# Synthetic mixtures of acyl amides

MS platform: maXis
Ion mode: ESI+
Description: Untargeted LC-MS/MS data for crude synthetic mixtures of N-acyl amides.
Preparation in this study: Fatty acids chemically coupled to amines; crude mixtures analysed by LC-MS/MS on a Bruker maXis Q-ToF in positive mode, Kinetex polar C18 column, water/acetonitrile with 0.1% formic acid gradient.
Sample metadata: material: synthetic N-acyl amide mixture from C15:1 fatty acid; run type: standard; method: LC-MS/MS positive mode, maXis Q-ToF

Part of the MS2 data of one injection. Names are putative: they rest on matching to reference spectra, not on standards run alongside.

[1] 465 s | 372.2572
strong (>30%): 150.0582 [C5H12NO2S+] 133.0314 [C5H9O2S+] 104.0525 [C4H10NS+] 324.2537 [C19H34NO3+ loss of CH4S]
medium (5-30%): 102.0545 [C4H8NO2+] 278.2481 [C18H32NO+ loss of C2H6O2S] 121.1010 [C9H13+] 325.2576 135.1167 [C10H15+] 151.0613 134.0342 81.0699 [C6H9+]
weak (<5%): 95.0853 [C7H11+] 105.0554 152.0544 109.1012 93.0701 135.0277
-> Ion formula C20H38NO3S+; adduct and structure open. Likely class: Carboxylic acids and derivatives. Confidence 1.00.

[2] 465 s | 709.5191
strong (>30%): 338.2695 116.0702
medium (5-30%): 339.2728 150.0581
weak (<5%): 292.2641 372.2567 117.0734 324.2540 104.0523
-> Unknown.

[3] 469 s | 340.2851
strong (>30%): 118.0860 [C5H12NO2+]
medium (5-30%): 116.0701 [C5H10NO2+] 121.1007 [C9H13+] 135.1164 [C10H15+] 95.0856 [C7H11+] 93.0697 [C7H9+] 81.0699 [C6H9+] 83.0855 [C6H11+] 107.0853 [C8H11+] 109.1008 [C8H13+] 149.1322 [C11H17+] 97.1008 [C7H13+] 123.1163 [C9H15+] 79.0542 [C6H7+] 119.0888 223.2065
weak (<5%): 205.1956 [C15H25+]
-> Ion formula C20H38NO3+; adduct and structure open. Likely class: Carboxylic acids and derivatives. Confidence 1.00.

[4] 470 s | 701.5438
strong (>30%): 362.2672 [C22H36NO3+]
medium (5-30%): 363.2704 360.2516 [C22H34NO3+] 360.2899 [C23H38NO2+]
weak (<5%): 361.2551
-> Ion formula C40H74N2NaO6+; adduct and structure open. This ion alone may not settle the call. Confidence 0.95.

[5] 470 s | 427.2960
strong (>30%): 188.0708 [C11H10NO2+] 159.0918 [C10H11N2+]
medium (5-30%): 146.0599 [C9H8NO+] 189.0742 205.0976 [C11H13N2O2+] 132.0806 [C9H10N+] 144.0805 [C10H10N+]
weak (<5%): 130.0650 [C9H8N+] 160.0948 170.0599
-> Ion formula C26H39N2O3+; adduct and structure open. Likely class: Carboxylic acids and derivatives. Confidence 1.00.

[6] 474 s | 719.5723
strong (>30%): 360.2902 [C23H38NO2+] 121.0643 [C8H9O+] 138.0909 [C8H12NO+]
medium (5-30%): 361.2933 382.2728 [C25H36NO2+] 362.2677 [C22H36NO3+]
weak (<5%): 122.0672
-> Ion formula C46H75N2O4+; adduct and structure open. Likely class: Phenols. Confidence 0.97.

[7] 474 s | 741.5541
strong (>30%): 382.2703 [C23H37NNaO2+]
medium (5-30%): 383.2728 384.2495 [C22H35NNaO3+] 205.0969 [C11H13N2O2+] 188.0692 223.0936 [C10H16NaO4+] 123.0419 197.0813 [C10H13O4+] 381.1493 399.2035 [C24H28N2NaO2+] 360.2929 385.2446 [C21H34N2NaO3+] 403.1952 400.2209 271.1155 739.5076 253.1479 385.1872 [C23H26N2NaO2+]
-> Ion formula C46H74N2NaO4+; adduct and structure open. This ion alone may not settle the call. Confidence 0.95.

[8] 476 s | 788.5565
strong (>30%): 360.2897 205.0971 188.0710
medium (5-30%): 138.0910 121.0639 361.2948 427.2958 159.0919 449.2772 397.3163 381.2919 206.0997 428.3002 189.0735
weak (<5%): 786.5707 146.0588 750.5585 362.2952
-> Not annotated.

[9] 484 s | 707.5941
strong (>30%): 132.1015 [C6H14NO2+]
medium (5-30%): 354.3002 [C21H40NO3+] 86.0955 [C5H12N+] 355.3053 133.1039 410.2658 308.2961
weak (<5%): 223.2053 [C15H27O+] 323.1458 353.1615
-> Ion formula C42H79N2O6+; adduct and structure open. Likely class: Carboxylic acids and derivatives. Confidence 0.99.

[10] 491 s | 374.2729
strong (>30%): 150.0580 [C5H12NO2S+] 104.0531 [C4H10NS+] 133.0311 [C5H9O2S+]
medium (5-30%): 326.2712 120.0811 [C8H10N+] 102.0551 [C4H8NO2+] 151.0631 280.2639 89.0579 109.1003 [C8H13+] 166.0839 123.0812 106.0515
weak (<5%): 152.0589 133.0850 123.1136 81.0699 [C6H9+] 95.0865
-> Likely formula C20H39NO3S ([M+H]+, ion C20H40NO3S+). Confidence 1.00.

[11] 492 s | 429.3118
strong (>30%): 188.0706 [C11H10NO2+] 159.0916 [C10H11N2+]
medium (5-30%): 146.0592 [C9H8NO+] 189.0741 205.0975 [C11H13N2O2+] 132.0795 130.0647 [C9H8N+] 144.0813 [C10H10N+]
weak (<5%): 429.3158 160.0954
-> Likely formula C26H40N2O3 ([M+H]+, ion C26H41N2O3+). Likely class: Carboxylic acids and derivatives. Confidence 1.00.
Possible structures for C26H40N2O3 [M+H]+ (probability): 3-(1H-indol-3-yl)-2-(pentadecanoylamino)propanoic acid, CCCCCCCCCCCCCCC(=O)NC(Cc1c[nH]c2ccccc12)C(=O)O (in silico) 0.12; not listed 0.88

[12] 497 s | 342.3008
strong (>30%): 118.0862 [C5H12NO2+]
medium (5-30%): 109.0994 95.0858 [C7H11+] 81.0709 85.1023 183.0623 123.0800 [C8H11O+] 123.1172 [C9H15+]
weak (<5%): 225.2225
-> Likely formula C20H39NO3 ([M+H]+, ion C20H40NO3+). Likely class: Carboxylic acids and derivatives. Confidence 0.94.

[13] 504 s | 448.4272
strong (>30%): 448.4259 [C28H54N3O+ precursor] 95.0603 [C5H7N2+] 112.0866 [C5H10N3+]
medium (5-30%): 144.0792
weak (<5%): 445.3233 96.0611 237.1121
-> Likely formula C28H53N3O ([M+H]+, ion C28H54N3O+). Likely class: Fatty Acyls. Confidence 0.98.
Possible structures for C28H53N3O [M+H]+ (probability): histamine-C23:0, CCCCCCCCCCCCCCCCCCCCCCC(=O)NCCc1ncc[nH]1 0.10; not listed 0.90

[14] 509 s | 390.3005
strong (>30%): 120.0802 [C8H10N+] 166.0859 [C9H12NO2+]
medium (5-30%): 121.0842
weak (<5%): 149.0588 [C9H9O2+]
-> Level 2: Phe-C15:0 | C24H39NO3 | [M+H]+ | CCCCCCCCCCCCCCC(=O)NC(Cc1ccccc1)C(=O)O The spectrum does not place double bonds or branches.

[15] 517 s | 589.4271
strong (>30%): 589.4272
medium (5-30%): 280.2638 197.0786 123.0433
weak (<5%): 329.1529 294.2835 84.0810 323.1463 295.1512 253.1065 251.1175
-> Unassigned.

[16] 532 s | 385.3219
strong (>30%): 144.0810 [C10H10N+]
medium (5-30%): 145.0844
weak (<5%): 123.0398 143.0709 179.0673
-> Best ion formula, uncertain: C25H41N2O+. This ion alone may not settle the call. Confidence 0.54.
